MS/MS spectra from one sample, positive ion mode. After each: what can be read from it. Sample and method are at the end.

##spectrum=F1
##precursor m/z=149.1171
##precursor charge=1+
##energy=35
59.0500 0.22 [C3H7O+ loss of C4H10O2]
73.0654 1.00 [C4H9O+ loss of C3H8O2]
121.0290 0.07
Call: Ion C7H17O3+, likely [M+H]+ of C7H16O3; structure open. Likely class: Organooxygen compounds. Estimated probability 0.98. RT = 0.3 min.
Possible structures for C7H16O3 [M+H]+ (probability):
  1-(1-methoxypropan-2-yloxy)propan-2-ol, COCC(C)OCC(C)O 0.21
  2-(2-methoxypropoxy)propan-1-ol, COC(C)COC(C)CO 0.03
  something else 0.76

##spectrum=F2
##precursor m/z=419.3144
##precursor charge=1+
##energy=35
57.0708 0.23 [C4H9+]
71.0861 0.56 [C5H11+]
85.1017 0.34 [C6H13+]
149.0233 1.00 [C8H5O3+]
152.8214 0.05
185.2396 0.05
377.3896 0.06
416.8450 0.07
Call: Ion formula C26H43O4+; adduct and structure open. Likely class: Benzene and substituted derivatives. Estimated probability 1.00. RT = 0.4 min

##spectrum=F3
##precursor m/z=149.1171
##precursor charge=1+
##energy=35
59.0501 0.23 [C3H7O+ loss of C4H10O2]
73.0655 1.00 [C4H9O+ loss of C3H8O2]
111.0638 0.06
121.0291 0.12
Call: Ion C7H17O3+, likely [M+H]+ of C7H16O3; structure open. Estimated probability 0.98. RT = 0.7 min.
Possible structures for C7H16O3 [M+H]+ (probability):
  1-(1-methoxypropan-2-yloxy)propan-2-ol, COCC(C)OCC(C)O 0.21
  2-(2-methoxypropoxy)propan-1-ol, COC(C)COC(C)CO 0.03
  something else 0.76

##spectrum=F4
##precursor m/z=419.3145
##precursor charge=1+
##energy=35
57.0707 0.17 [C4H9+]
65.0952 0.05
71.0862 0.57 [C5H11+]
85.1016 0.28 [C6H13+]
149.0235 1.00 [C8H5O3+]
191.0212 0.05
226.9484 0.06
373.3886 0.06
Call: Ion formula C26H43O4+; adduct and structure open. Likely class: Benzene and substituted derivatives. Estimated probability 1.00. RT = 1.2 min

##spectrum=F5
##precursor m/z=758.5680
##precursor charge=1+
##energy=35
86.0969 0.09 [C5H12N+]
124.9999 0.05 [C2H6O4P+]
184.0733 1.00 [C5H15NO4P+]
Call: Level 3: PC 34:2 | C42H80NO8P | [M+H]+. Sum composition; the individual chains are not resolved. RT = 1.4 min

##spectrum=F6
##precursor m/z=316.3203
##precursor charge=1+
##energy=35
57.0707 0.03 [C4H9+]
69.0706 0.03 [C5H9+]
70.0659 0.02
71.0862 0.06 [C5H11+]
81.0704 0.04 [C6H9+]
83.0860 0.03 [C6H11+]
85.1017 0.04 [C6H13+]
88.0762 0.10
95.0859 0.04 [C7H11+]
97.1017 0.03 [C7H13+]
102.0916 0.02
106.0866 0.24
109.1015 0.03 [C8H13+]
123.1171 0.02 [C9H15+ loss of C10H27NO2]
141.1277 0.02 [C9H17O+ loss of C10H25NO]
155.1432 0.02 [C10H19O+ loss of C9H23NO]
298.3102 0.05 [C19H40NO+ loss of H2O]
316.3207 1.00 [precursor]
Call: Ion formula C19H42NO2+; adduct and structure open. Likely class: Fatty Acyls. Estimated probability 1.00. RT = 1.6 min

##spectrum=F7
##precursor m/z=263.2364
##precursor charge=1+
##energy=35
67.0549 0.45 [C5H7+ loss of C13H24O]
81.0705 0.98 [C6H9+ loss of C12H22O]
93.0704 0.24 [C7H9+ loss of C11H22O]
95.0860 1.00 [C7H11+ loss of C11H20O]
107.0859 0.19 [C8H11+ loss of C10H20O]
109.1015 0.71 [C8H13+ loss of C10H18O]
119.0859 0.15 [C9H11+ loss of C9H20O]
121.1014 0.19 [C9H13+ loss of C9H18O]
123.1170 0.37 [C9H15+ loss of C9H16O]
133.1011 0.22 [C10H13+ loss of C8H18O]
135.1166 0.17 [C10H15+ loss of C8H16O]
137.1325 0.20 [C10H17+ loss of C8H14O]
147.1169 0.18 [C11H15+ loss of C7H16O]
149.1324 0.17 [C11H17+ loss of C7H14O]
161.1324 0.18 [C12H17+ loss of C6H14O]
175.1478 0.14 [C13H19+ loss of C5H12O]
245.2262 0.44 [C18H29+ loss of H2O]
263.2365 0.61 [precursor]
Call: Ion formula C18H31O+; adduct and structure open. Likely class: Fatty Acyls. Estimated probability 1.00. RT = 1.7 min

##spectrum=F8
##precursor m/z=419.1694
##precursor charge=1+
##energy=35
119.0493 1.00 [C8H7O+]
Call: Ion formula C22H27O8+; adduct and structure open. Likely class: Benzene and substituted derivatives. Estimated probability 0.96. RT = 1.7 min.
Possible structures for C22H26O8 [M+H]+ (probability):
  Cc1ccc(C(=O)OCC(O)C(O)C(O)C(O)COC(=O)c2ccc(C)cc2)cc1 (in silico) 0.14
  something else 0.86

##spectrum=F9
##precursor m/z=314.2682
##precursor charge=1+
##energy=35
57.0706 0.13 [C4H9+]
69.0706 0.09 [C5H9+]
70.0658 0.11
71.0862 0.27 [C5H11+]
81.0704 0.20 [C6H9+]
83.0860 0.16 [C6H11+]
85.1017 0.15 [C6H13+]
88.0762 0.51
95.0860 0.23 [C7H11+]
97.1016 0.15 [C7H13+]
102.0916 0.17
106.0866 1.00
109.1013 0.14 [C8H13+]
111.1172 0.08 [C8H15+]
123.1168 0.14 [C9H15+ loss of C9H21NO3]
141.1273 0.10 [C9H17O+ loss of C9H19NO2]
245.2258 0.09
298.3099 0.42
Call: Ion formula C18H36NO3+; adduct and structure open. Estimated probability 0.99. RT = 1.8 min

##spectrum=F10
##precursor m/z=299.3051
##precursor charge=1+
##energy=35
69.0706 0.69 [C5H9+]
71.0862 0.36 [C5H11+]
81.0705 0.43 [C6H9+]
83.0861 0.94 [C6H11+]
95.0859 0.54 [C7H11+]
97.0653 0.32 [C6H9O+]
97.1016 1.00 [C7H13+]
100.0761 0.38 [C5H10NO+ loss of C13H29N]
109.1014 0.38 [C8H13+ loss of C10H26N2O]
111.0807 0.29 [C7H11O+ loss of C11H28N2]
111.1171 0.47 [C8H15+ loss of C10H24N2O]
114.0916 0.44 [C6H12NO+ loss of C12H27N]
121.1014 0.47 [C9H13+ loss of C9H26N2O]
135.1168 0.60 [C10H15+ loss of C8H24N2O]
149.1326 0.40 [C11H17+ loss of C7H22N2O]
247.2419 0.43
265.2526 0.28
282.2783 0.47 [C18H36NO+ loss of NH3]
Call: Tentative composition C18H39N2O+. Estimated probability 0.63. RT = 1.9 min.
Possible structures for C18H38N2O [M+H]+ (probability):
  12-aminooctadecanamide, CCCCCCC(N)CCCCCCCCCCC(N)=O 0.15
  something else 0.85

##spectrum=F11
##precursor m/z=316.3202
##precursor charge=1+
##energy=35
57.0706 0.02 [C4H9+]
69.0705 0.02 [C5H9+]
70.0659 0.02
71.0862 0.04 [C5H11+]
81.0705 0.03 [C6H9+]
83.0862 0.02 [C6H11+]
85.1017 0.02 [C6H13+]
88.0762 0.07
95.0859 0.03 [C7H11+]
97.1016 0.03 [C7H13+]
102.0917 0.02
106.0866 0.15
109.1015 0.03 [C8H13+]
111.1174 0.01 [C8H15+]
123.1170 0.02 [C9H15+ loss of C10H27NO2]
141.1273 0.01 [C9H17O+ loss of C10H25NO]
298.3103 0.06 [C19H40NO+ loss of H2O]
316.3207 1.00 [precursor]
Call: Ion formula C19H42NO2+; adduct and structure open. Likely class: Fatty Acyls. Estimated probability 1.00. RT = 2.0 min

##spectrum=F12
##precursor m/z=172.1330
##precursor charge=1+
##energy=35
67.0549 0.28 [C5H7+ loss of C4H11NO2]
81.0704 0.04 [C6H9+ loss of C3H9NO2]
83.0863 0.05 [C6H11+ loss of C3H7NO2]
95.0860 0.08 [C7H11+ loss of C2H7NO2]
100.1125 0.19 [C6H14N+ loss of C3H4O2]
109.1015 1.00 [C8H13+ loss of CH5NO2]
114.0917 0.05 [C6H12NO+ loss of C3H6O]
119.0858 0.06 [C9H11+ loss of 2 H2O + NH3]
128.1068 0.03 [C7H14NO+ loss of C2H4O]
137.0964 0.04 [C9H13O+ loss of H2O + NH3]
154.1226 0.18 [C9H16NO+ loss of H2O]
155.1067 0.13 [C9H15O2+ loss of NH3]
172.1329 0.38 [precursor]
Call: Level 3: related to FA 9:2, with +H3N (+17.0265 Da). (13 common, 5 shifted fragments) That gives C9H18NO2+. The scaffold is a hypothesis. RT = 2.0 min

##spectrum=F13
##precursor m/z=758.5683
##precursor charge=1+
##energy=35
86.0969 0.08 [C5H12N+]
124.9999 0.04 [C2H6O4P+]
184.0733 1.00 [C5H15NO4P+]
Call: Level 3: PC 34:2 | C42H80NO8P | [M+H]+. Sum composition; the individual chains are not resolved. RT = 2.0 min

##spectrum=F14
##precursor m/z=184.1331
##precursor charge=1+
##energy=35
69.0705 0.26 [C5H9+ loss of C5H9NO2]
79.0548 0.16 [C6H7+ loss of C4H11NO2]
81.0705 0.27 [C6H9+ loss of C4H9NO2]
83.0497 0.12 [C5H7O+ loss of C5H11NO]
93.0703 0.36 [C7H9+ loss of C3H9NO2]
95.0860 0.19 [C7H11+ loss of C3H7NO2]
97.0652 0.16 [C6H9O+ loss of C4H9NO]
97.1016 0.45 [C7H13+ loss of C3H5NO2]
100.0760 0.19 [C5H10NO+ loss of C5H8O]
107.0859 0.16 [C8H11+ loss of C2H7NO2]
111.1170 0.15 [C8H15+ loss of C2H3NO2]
121.1014 1.00 [C9H13+ loss of CH5NO2]
131.0864 0.10 [C10H11+ loss of 2 H2O + NH3]
138.1277 0.58 [C9H16N+ loss of CH2O2]
139.1118 0.61 [C9H15O+ loss of CH3NO]
149.0961 0.19 [C10H13O+ loss of H2O + NH3]
156.1384 0.23 [C9H18NO+ loss of CO]
184.1331 0.53 [precursor]
Call: Ion formula C10H18NO2+; adduct and structure open. Estimated probability 1.00. RT = 2.1 min

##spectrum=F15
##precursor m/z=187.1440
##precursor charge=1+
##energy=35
83.0861 0.06 [C6H11+ loss of C3H8N2O2]
97.1016 0.14 [C7H13+ loss of C2H6N2O2]
107.0859 0.17 [C8H11+ loss of CH8N2O2]
124.1122 0.08 [C8H14N+ loss of CH5NO2]
125.0962 0.25 [C8H13O+ loss of CH6N2O]
135.0804 0.20
142.1227 0.20 [C8H16NO+ loss of CH3NO]
152.1068 0.09 [C9H14NO+ loss of H2O + NH3]
153.0909 0.18
170.1174 1.00 [C9H16NO2+ loss of NH3]
171.1014 0.03
Call: Ion formula C9H19N2O2+; adduct and structure open. Estimated probability 1.00. RT = 2.1 min.
Possible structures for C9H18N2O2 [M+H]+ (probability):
  nonanediamide, NC(=O)CCCCCCCC(N)=O 0.37
  something else 0.63

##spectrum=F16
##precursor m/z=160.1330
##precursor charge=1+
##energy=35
55.9452 0.06
68.0953 0.06
72.0453 0.05 [C3H6NO+ loss of C5H12O]
77.0766 0.05
98.0968 1.00 [C6H12N+ loss of C2H6O2]
116.1072 0.61 [C6H14NO+ loss of C2H4O]
134.1177 0.15 [C6H16NO2+ loss of C2H2]
144.1019 0.78 [C7H14NO2+ loss of CH4]
Call: Ion formula C8H18NO2+; adduct and structure open. Estimated probability 1.00. RT = 2.2 min

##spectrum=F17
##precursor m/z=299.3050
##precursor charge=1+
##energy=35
69.0706 0.71 [C5H9+]
71.0862 0.37 [C5H11+]
81.0705 0.44 [C6H9+]
83.0861 0.98 [C6H11+]
95.0860 0.53 [C7H11+]
97.1016 1.00 [C7H13+]
100.0760 0.41 [C5H10NO+ loss of C13H29N]
107.0859 0.25 [C8H11+ loss of C10H28N2O]
109.1014 0.37 [C8H13+ loss of C10H26N2O]
111.0807 0.29 [C7H11O+ loss of C11H28N2]
111.1172 0.57 [C8H15+ loss of C10H24N2O]
114.0918 0.42 [C6H12NO+ loss of C12H27N]
121.1013 0.49 [C9H13+ loss of C9H26N2O]
135.1168 0.63 [C10H15+ loss of C8H24N2O]
149.1324 0.46 [C11H17+ loss of C7H22N2O]
163.1481 0.28 [C12H19+ loss of C6H20N2O]
247.2421 0.38
282.2789 0.46 [C18H36NO+ loss of NH3]
Call: Tentative composition C18H39N2O+. Estimated probability 0.63. RT = 2.3 min.
Possible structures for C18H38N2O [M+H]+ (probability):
  12-aminooctadecanamide, CCCCCCC(N)CCCCCCCCCCC(N)=O 0.15
  something else 0.85

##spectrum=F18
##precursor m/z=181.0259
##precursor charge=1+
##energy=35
71.0498 0.03 [C4H7O+ loss of CH3O4P]
83.0497 0.12 [C5H7O+ loss of H3PO4]
97.0052 0.01 [CH6O3P+ loss of C4H4O2]
98.9845 0.04 [H4O4P+ loss of C5H6O]
110.9845 0.01 [CH4O4P+ loss of C4H6O]
123.0807 0.01
136.9997 0.01 [C3H6O4P+ loss of C2H4O]
151.0154 0.05 [C4H8O4P+ loss of CH2O]
181.0260 1.00 [precursor]
Call: Ion formula C5H10O5P+; adduct and structure open. Estimated probability 0.96. RT = 2.3 min.
Possible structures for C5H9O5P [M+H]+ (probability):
  O=P12OCC(CO)(CO1)CO2 0.31
  O=P1(O)OCC2(COC2)CO1 (in silico) 0.06
  something else 0.63

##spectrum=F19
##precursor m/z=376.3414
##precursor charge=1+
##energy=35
57.0707 0.53
67.0549 0.19
69.0706 0.23
71.0862 1.00 [C5H11+]
81.0704 0.48 [C6H9+]
83.0860 0.43 [C6H11+]
85.1017 0.84 [C6H13+]
95.0860 0.87 [C7H11+]
97.1016 0.45 [C7H13+]
99.1176 0.09 [C7H15+]
109.1015 0.63 [C8H13+]
111.1173 0.20 [C8H15+]
123.1170 0.31 [C9H15+]
137.1330 0.11 [C10H17+]
151.1484 0.07 [C11H19+]
267.2692 0.12 [C18H35O+ loss of C3H11NO3]
285.2798 0.12 [C18H37O2+ loss of C3H9NO2]
341.3048 0.93 [C21H41O3+ loss of H2O + NH3]
Call: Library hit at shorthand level: MG 18:0 | C21H42O4 | [M+NH4]+. The spectrum gives chain length, not branching or attachment site. (monoacylglycerol). RT = 2.4 min

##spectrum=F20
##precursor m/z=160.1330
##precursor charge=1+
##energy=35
67.8790 0.17
98.0970 1.00 [C6H12N+ loss of C2H6O2]
116.1075 0.56 [C6H14NO+ loss of C2H4O]
144.1019 0.96 [C7H14NO2+ loss of CH4]
Call: Ion formula C8H18NO2+; adduct and structure open. Estimated probability 1.00. RT = 2.6 min

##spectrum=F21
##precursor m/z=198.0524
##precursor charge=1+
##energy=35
181.0261 1.00 [C5H10O5P+ loss of NH3]
Call: Ion formula C5H13NO5P+; adduct and structure open. Likely class: Organic phosphoric acids and derivatives. Estimated probability 0.98. RT = 2.8 min.
Possible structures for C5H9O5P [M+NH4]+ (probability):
  O=P12OCC(CO)(CO1)CO2 0.27
  something else 0.73

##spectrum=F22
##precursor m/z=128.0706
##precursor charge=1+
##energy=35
84.0451 1.00 [C4H6NO+ loss of C2H4O]
85.0653 0.40 [C5H9O+ loss of HNCO]
95.9841 0.31
112.0765 0.60
Call: Ion formula C6H10NO2+; adduct and structure open. May be an in-source fragment. Estimated probability 0.92. RT = 3.7 min

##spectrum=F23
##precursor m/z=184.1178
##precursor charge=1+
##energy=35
57.0343 0.27 [C3H5O+ loss of C3H13NO4]
75.0447 1.00 [C3H7O2+ loss of C3H11NO3]
87.0446 0.08 [C4H7O2+ loss of C2H11NO3]
93.0551 0.36 [C3H9O3+ loss of C3H9NO2]
101.0601 0.11 [C5H9O2+ loss of CH9NO3]
105.0556 0.03
119.0704 0.32 [C5H11O3+ loss of CH7NO2]
131.0701 0.19 [C6H11O3+ loss of 2 H2O + NH3]
149.0807 0.20 [C6H13O4+ loss of H2O + NH3]
167.0915 0.57 [C6H15O5+ loss of NH3]
Call: Ion C6H18NO5+, likely [M+NH4]+ of C6H14O5; structure open. Likely class: Glycerolipids. Estimated probability 1.00. RT = 4.1 min.
Possible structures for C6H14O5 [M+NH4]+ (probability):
  Diglycerol, OCC(O)COCC(O)CO 0.48
  something else 0.52

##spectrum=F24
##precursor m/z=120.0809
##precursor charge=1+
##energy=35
56.0503 0.02 [C3H6N+ loss of C5H4]
74.0607 0.06
91.0546 0.01 [C7H7+ loss of CH3N]
93.0704 0.04 [C7H9+ loss of HCN]
102.0555 0.02
103.0546 0.19 [C8H7+ loss of NH3]
110.0452 0.01
120.0809 1.00 [precursor]
Call: Ion formula C8H10N+; adduct and structure open. May be an in-source fragment. Estimated probability 1.00. RT = 4.3 min

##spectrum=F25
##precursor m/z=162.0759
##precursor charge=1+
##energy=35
84.0449 1.00 [C4H6NO+ loss of C2H6O3]
102.0552 0.06 [C4H8NO2+ loss of C2H4O2]
116.0709 0.87 [C5H10NO2+ loss of CH2O2]
120.0657 0.04
130.0499 0.45 [C5H8NO3+ loss of CH4O]
145.0495 0.16 [C6H9O4+ loss of NH3]
162.0761 0.13 [precursor]
Call: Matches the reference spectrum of Glutamic acid gamma methyl ester. Formula C6H11NO4, ion [M+H]+, structure COC(=O)CCC(N)C(=O)O. RT = 4.5 min

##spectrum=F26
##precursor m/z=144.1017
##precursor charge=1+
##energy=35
72.0673 0.17
72.0816 0.35 [C4H10N+ loss of C3H4O2]
100.0222 0.16
100.0669 0.20
100.0762 1.00 [C5H10NO+ loss of C2H4O]
112.1128 0.22
118.0652 0.24
128.0711 0.41 [C6H10NO2+ loss of CH4]
136.8498 0.18
Call: Ion formula C7H14NO2+; adduct and structure open. Estimated probability 0.93. RT = 5.0 min

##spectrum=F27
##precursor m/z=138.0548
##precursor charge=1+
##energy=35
94.0657 0.02 [C6H8N+ loss of CO2]
96.0446 0.01 [C5H6NO+ loss of C2H2O]
110.0604 0.02 [C6H8NO+ loss of CO]
138.0550 1.00 [precursor]
Call: Ion formula C7H8NO2+; adduct and structure open. Estimated probability 1.00. RT = 5.1 min

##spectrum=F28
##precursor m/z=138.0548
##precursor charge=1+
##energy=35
93.0578 0.01 [C6H7N+•]
94.0656 0.02 [C6H8N+ loss of CO2]
110.0600 0.01 [C6H8NO+ loss of CO]
120.0450 0.01 [C7H6NO+ loss of H2O]
138.0549 1.00 [precursor]
Call: Ion formula C7H8NO2+; adduct and structure open. Estimated probability 1.00. RT = 5.5 min

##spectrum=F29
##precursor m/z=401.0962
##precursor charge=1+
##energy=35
71.0498 0.30 [C4H7O+]
82.9898 0.06 [H4O3P+]
83.0497 0.19 [C5H7O+]
89.0603 0.08 [C4H9O2+]
101.0601 0.58 [C5H9O2+]
119.0705 1.00 [C5H11O3+]
137.0809 0.23 [C5H13O4+]
165.0311 0.07 [C5H10O4P+]
201.0523 0.58 [C5H14O6P+]
Call: Ion formula C10H27O12P2+; adduct and structure open. Estimated probability 0.91. RT = 5.5 min

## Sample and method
Organism or sample type: Mus musculus
Acquired on: Thermo Q Exactive Orbitrap
This injection: time: embryonic day 10; treatment: 13C-glucose infusion of dam for 3 hours; material: fetal brain; genotype: wild type dam; health: normal pregnancy (euglycemic); chromatography: HILIC; SeQuant ZIC-HILIC (150 x 2.1mm,5um)
Study: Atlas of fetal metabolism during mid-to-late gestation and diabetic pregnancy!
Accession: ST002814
